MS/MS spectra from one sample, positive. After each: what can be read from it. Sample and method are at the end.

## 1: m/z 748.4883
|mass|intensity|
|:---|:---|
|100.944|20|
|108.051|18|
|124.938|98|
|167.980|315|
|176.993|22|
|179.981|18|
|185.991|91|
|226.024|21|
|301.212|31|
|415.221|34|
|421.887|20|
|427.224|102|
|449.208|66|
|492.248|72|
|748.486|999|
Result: Unknown. RT 19.7 min.

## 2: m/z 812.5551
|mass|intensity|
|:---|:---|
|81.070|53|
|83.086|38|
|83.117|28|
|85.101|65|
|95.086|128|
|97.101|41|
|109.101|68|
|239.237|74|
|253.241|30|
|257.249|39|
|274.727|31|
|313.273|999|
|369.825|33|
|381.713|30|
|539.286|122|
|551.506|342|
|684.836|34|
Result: The ion is C41H82NO12S+. Class: Glycerolipids. Confidence 0.99. RT 19.7 min.
Peak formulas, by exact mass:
  81.070 C6H9+
  85.101 C6H13+
  95.086 C7H11+
  97.101 C7H13+
  109.101 C8H13+
  239.237 C16H31O+
  313.273 C19H37O3+
  539.286 C25H47O10S+

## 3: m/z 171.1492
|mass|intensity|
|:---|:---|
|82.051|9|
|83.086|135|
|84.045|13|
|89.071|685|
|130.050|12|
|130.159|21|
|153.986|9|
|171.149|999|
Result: Likely formula C9H18N2O ([M+H]+, ion C9H19N2O+). Confidence 0.96. RT 19.7 min.
Peak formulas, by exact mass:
  83.086 C6H11+ loss of C3H8N2O
  89.071 C3H9N2O+ loss of C6H10
  171.149 C9H19N2O+ precursor

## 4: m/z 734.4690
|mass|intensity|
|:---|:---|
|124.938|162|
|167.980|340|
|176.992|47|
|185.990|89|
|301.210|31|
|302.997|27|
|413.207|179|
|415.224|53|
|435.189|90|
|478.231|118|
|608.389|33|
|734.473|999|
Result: Unassigned. RT 19.7 min.

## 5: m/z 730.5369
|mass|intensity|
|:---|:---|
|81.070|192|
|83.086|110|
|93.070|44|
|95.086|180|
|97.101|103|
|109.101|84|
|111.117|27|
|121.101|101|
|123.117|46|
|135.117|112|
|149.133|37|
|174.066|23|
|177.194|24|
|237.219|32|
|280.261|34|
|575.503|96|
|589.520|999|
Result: Fragments are those of a phosphatidylethanolamine. Mass fits PE 35:2, C40H76NO8P, as [M+H]+. RT 19.7 min.
Peak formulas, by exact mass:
  81.070 C6H9+
  83.086 C6H11+
  93.070 C7H9+
  95.086 C7H11+
  97.101 C7H13+
  109.101 C8H13+
  121.101 C9H13+
  123.117 C9H15+
  135.117 C10H15+
  575.503 C37H67O4+ loss of C3H10NO4P
  589.520 C38H69O4+ loss of C2H8NO4P

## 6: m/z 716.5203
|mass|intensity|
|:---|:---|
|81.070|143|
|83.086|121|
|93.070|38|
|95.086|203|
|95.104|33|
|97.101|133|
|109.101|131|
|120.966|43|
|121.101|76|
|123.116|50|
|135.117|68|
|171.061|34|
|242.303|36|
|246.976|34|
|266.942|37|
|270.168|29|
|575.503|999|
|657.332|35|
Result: Fragments are those of a phosphatidylethanolamine. Mass fits PE 34:2, C39H74NO8P, as [M+H]+. RT 19.7 min.
Peak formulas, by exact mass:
  81.070 C6H9+
  83.086 C6H11+
  95.086 C7H11+
  97.101 C7H13+
  109.101 C8H13+
  121.101 C9H13+
  123.116 C9H15+
  135.117 C10H15+
  575.503 C37H67O4+ loss of C2H8NO4P

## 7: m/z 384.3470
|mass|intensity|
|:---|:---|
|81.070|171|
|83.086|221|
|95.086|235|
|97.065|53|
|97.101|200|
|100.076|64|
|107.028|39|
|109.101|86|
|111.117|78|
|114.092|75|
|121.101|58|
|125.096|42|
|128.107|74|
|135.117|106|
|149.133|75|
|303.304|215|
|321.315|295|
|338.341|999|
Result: Likely formula C23H45NO3 ([M+H]+, ion C23H46NO3+). Confidence 0.95. RT 19.7 min.
Peak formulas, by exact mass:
  81.070 C6H9+
  83.086 C6H11+
  95.086 C7H11+
  97.065 C6H9O+
  97.101 C7H13+
  100.076 C5H10NO+
  109.101 C8H13+
  111.117 C8H15+
  114.092 C6H12NO+
  121.101 C9H13+
  125.096 C8H13O+
  128.107 C7H14NO+
  135.117 C10H15+
  149.133 C11H17+
  303.304 C22H39+ loss of CH7NO3
  321.315 C22H41O+ loss of CH5NO2
  338.341 C22H44NO+ loss of CH2O2
Candidates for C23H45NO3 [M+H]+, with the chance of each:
  23-amino-23-oxotricosanoic acid, NC(=O)CCCCCCCCCCCCCCCCCCCCCC(=O)O, p=14%
  other, p=86%

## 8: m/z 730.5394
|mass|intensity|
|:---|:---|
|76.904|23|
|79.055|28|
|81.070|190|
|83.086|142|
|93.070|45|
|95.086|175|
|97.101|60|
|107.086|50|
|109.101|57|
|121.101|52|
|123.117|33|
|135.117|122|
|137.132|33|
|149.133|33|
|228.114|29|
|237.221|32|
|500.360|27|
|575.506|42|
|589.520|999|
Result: Level 3: PE 35:2 | C40H76NO8P | [M+H]+. RT 19.8 min.
Peak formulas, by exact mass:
  81.070 C6H9+
  83.086 C6H11+
  93.070 C7H9+
  95.086 C7H11+
  97.101 C7H13+
  107.086 C8H11+
  109.101 C8H13+
  121.101 C9H13+
  135.117 C10H15+
  575.506 C37H67O4+ loss of C3H10NO4P
  589.520 C38H69O4+ loss of C2H8NO4P

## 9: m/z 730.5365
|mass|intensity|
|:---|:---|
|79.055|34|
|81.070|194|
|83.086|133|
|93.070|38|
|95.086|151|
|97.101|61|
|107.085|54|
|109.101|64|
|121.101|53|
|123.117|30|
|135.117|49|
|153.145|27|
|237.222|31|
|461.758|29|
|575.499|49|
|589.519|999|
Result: Fragments are those of a phosphatidylethanolamine. Mass fits PE 35:2, C40H76NO8P, as [M+H]+. RT 19.8 min.
Peak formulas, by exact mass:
  81.070 C6H9+
  83.086 C6H11+
  95.086 C7H11+
  97.101 C7H13+
  107.085 C8H11+
  109.101 C8H13+
  121.101 C9H13+
  135.117 C10H15+
  589.519 C38H69O4+ loss of C2H8NO4P

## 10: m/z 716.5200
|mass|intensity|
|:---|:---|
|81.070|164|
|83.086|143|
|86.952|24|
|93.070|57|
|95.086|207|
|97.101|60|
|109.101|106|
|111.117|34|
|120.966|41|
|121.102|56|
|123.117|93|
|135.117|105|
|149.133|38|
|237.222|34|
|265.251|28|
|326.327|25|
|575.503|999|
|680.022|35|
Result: Level 3: PE 34:2 | C39H74NO8P | [M+H]+. Sum composition; the individual chains are not resolved. RT 19.8 min.
Peak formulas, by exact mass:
  81.070 C6H9+
  83.086 C6H11+
  93.070 C7H9+
  95.086 C7H11+
  97.101 C7H13+
  109.101 C8H13+
  121.102 C9H13+
  123.117 C9H15+
  135.117 C10H15+
  575.503 C37H67O4+ loss of C2H8NO4P

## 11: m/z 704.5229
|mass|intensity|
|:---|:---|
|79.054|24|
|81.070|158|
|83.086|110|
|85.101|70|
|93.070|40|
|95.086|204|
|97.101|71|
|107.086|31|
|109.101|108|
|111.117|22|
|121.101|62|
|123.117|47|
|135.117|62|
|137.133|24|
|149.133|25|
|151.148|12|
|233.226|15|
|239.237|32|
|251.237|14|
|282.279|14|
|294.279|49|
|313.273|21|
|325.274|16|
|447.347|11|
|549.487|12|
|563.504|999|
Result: [M+H]+ of PE 33:1, C38H74NO8P (rule-based lipid annotation). RT 19.8 min.
Peak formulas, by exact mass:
  81.070 C6H9+
  83.086 C6H11+
  85.101 C6H13+
  95.086 C7H11+
  97.101 C7H13+
  109.101 C8H13+
  121.101 C9H13+
  123.117 C9H15+
  135.117 C10H15+
  294.279 C19H36NO+
  563.504 C36H67O4+ loss of C2H8NO4P

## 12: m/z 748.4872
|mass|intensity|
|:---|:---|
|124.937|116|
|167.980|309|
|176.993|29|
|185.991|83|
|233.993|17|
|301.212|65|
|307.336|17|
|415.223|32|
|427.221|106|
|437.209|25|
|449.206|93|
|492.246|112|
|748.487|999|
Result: No confident match or formula. RT 19.8 min.

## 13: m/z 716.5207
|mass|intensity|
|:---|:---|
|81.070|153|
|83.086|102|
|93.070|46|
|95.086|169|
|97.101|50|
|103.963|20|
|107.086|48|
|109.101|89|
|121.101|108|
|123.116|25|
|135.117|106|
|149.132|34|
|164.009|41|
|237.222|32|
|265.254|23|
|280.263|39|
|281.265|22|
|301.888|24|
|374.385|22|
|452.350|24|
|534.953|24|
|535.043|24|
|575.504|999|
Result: [M+H]+ of PE 34:2, C39H74NO8P (rule-based lipid annotation). RT 19.8 min.
Peak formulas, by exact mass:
  81.070 C6H9+
  83.086 C6H11+
  93.070 C7H9+
  95.086 C7H11+
  97.101 C7H13+
  107.086 C8H11+
  109.101 C8H13+
  121.101 C9H13+
  135.117 C10H15+
  575.504 C37H67O4+ loss of C2H8NO4P

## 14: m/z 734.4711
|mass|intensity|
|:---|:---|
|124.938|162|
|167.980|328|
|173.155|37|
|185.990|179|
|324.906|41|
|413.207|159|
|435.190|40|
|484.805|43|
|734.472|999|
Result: Unassigned. RT 19.8 min.

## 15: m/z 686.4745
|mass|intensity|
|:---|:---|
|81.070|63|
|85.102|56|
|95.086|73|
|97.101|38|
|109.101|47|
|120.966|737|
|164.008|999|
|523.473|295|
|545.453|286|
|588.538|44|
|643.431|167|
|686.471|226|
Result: Likely formula C35H70NO8P ([M+Na]+, ion C35H70NNaO8P+). Confidence 0.95. RT 19.8 min.
Peak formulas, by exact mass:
  81.070 C6H9+
  85.102 C6H13+
  95.086 C7H11+
  109.101 C8H13+
  164.008 C2H8NNaO4P+
  545.453 C33H62NaO4+ loss of C2H8NO4P
  643.431 C33H65NaO8P+ loss of C2H5N
  686.471 C35H70NNaO8P+ precursor

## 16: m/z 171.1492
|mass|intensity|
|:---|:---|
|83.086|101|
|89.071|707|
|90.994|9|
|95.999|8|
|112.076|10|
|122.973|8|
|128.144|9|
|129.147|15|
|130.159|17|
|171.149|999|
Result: Likely formula C9H18N2O ([M+H]+, ion C9H19N2O+). Confidence 0.95. RT 19.8 min.
Peak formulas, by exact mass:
  83.086 C6H11+ loss of C3H8N2O
  89.071 C3H9N2O+ loss of C6H10
  171.149 C9H19N2O+ precursor
Candidates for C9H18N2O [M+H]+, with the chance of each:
  3-Cyclohexyl-1,1-dimethylurea, CN(C)C(=O)NC1CCCCC1, p=27%
  1-cyclohexyl-1-ethylurea, CCN(C(N)=O)C1CCCCC1, p=5%
  other, p=68%

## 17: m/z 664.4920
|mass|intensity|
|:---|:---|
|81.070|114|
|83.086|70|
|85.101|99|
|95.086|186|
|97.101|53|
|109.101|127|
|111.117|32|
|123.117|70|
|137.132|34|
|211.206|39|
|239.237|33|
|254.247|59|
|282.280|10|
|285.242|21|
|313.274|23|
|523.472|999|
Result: Fragments are those of a phosphatidylethanolamine. Mass fits PE 30:0, C35H70NO8P, as [M+H]+. RT 19.8 min.
Peak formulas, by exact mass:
  81.070 C6H9+
  83.086 C6H11+
  85.101 C6H13+
  95.086 C7H11+
  97.101 C7H13+
  109.101 C8H13+
  123.117 C9H15+
  254.247 C16H32NO+
  523.472 C33H63O4+ loss of C2H8NO4P

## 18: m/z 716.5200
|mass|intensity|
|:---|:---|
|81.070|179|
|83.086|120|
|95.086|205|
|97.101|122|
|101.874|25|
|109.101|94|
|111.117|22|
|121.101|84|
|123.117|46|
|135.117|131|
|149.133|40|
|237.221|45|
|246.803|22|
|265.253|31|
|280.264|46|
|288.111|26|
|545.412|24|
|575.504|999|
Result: [M+H]+ of PE 34:2, C39H74NO8P (rule-based lipid annotation). Sum composition; the individual chains are not resolved. RT 19.9 min.
Peak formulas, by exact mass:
  81.070 C6H9+
  83.086 C6H11+
  95.086 C7H11+
  97.101 C7H13+
  109.101 C8H13+
  121.101 C9H13+
  123.117 C9H15+
  135.117 C10H15+
  149.133 C11H17+
  237.221 C16H29O+
  280.264 C18H34NO+
  575.504 C37H67O4+ loss of C2H8NO4P

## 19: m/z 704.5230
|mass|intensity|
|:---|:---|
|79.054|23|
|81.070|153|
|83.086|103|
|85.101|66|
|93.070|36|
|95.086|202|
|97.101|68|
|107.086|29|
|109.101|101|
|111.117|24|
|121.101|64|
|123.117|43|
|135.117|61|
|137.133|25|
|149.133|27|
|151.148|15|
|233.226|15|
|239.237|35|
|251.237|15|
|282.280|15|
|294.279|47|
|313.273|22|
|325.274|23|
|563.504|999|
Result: PE 33:1, C38H74NO8P, [M+H]+; phosphatidylethanolamine by its class-specific fragments. RT 19.9 min.
Peak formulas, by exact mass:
  81.070 C6H9+
  83.086 C6H11+
  85.101 C6H13+
  95.086 C7H11+
  97.101 C7H13+
  109.101 C8H13+
  121.101 C9H13+
  123.117 C9H15+
  135.117 C10H15+
  294.279 C19H36NO+
  563.504 C36H67O4+ loss of C2H8NO4P

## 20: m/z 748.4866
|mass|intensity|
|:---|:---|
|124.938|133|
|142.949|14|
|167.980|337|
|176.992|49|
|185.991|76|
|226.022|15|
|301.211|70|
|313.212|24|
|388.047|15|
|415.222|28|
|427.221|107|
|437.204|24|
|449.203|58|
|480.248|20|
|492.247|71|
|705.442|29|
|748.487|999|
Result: No annotation. RT 19.9 min.

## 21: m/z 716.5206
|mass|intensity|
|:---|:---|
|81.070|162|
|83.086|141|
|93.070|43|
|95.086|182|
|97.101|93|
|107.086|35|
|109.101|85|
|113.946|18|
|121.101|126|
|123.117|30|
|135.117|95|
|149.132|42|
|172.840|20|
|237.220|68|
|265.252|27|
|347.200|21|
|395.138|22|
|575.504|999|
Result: Lipid: PE 34:2 (C39H74NO8P, [M+H]+). RT 19.9 min.
Peak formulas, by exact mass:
  81.070 C6H9+
  83.086 C6H11+
  93.070 C7H9+
  95.086 C7H11+
  97.101 C7H13+
  109.101 C8H13+
  121.101 C9H13+
  135.117 C10H15+
  149.132 C11H17+
  237.220 C16H29O+
  575.504 C37H67O4+ loss of C2H8NO4P

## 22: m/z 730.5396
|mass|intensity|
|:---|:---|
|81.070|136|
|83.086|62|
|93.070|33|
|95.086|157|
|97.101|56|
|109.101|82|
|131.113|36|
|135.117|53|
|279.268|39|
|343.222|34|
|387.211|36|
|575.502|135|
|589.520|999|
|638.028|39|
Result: Level 3: PE 35:2 | C40H76NO8P | [M+H]+. RT 19.9 min.
Peak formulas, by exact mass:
  81.070 C6H9+
  83.086 C6H11+
  95.086 C7H11+
  97.101 C7H13+
  109.101 C8H13+
  135.117 C10H15+
  575.502 C37H67O4+ loss of C3H10NO4P
  589.520 C38H69O4+ loss of C2H8NO4P

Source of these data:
Organism or sample type: Fusarium culmorum
Acquired on: Q-Exactive
Preparation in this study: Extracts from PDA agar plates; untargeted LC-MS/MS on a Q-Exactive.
Treatment: monoculture
Medium: PDA agar
Project: Fusarium - Serratia Interaction
Repository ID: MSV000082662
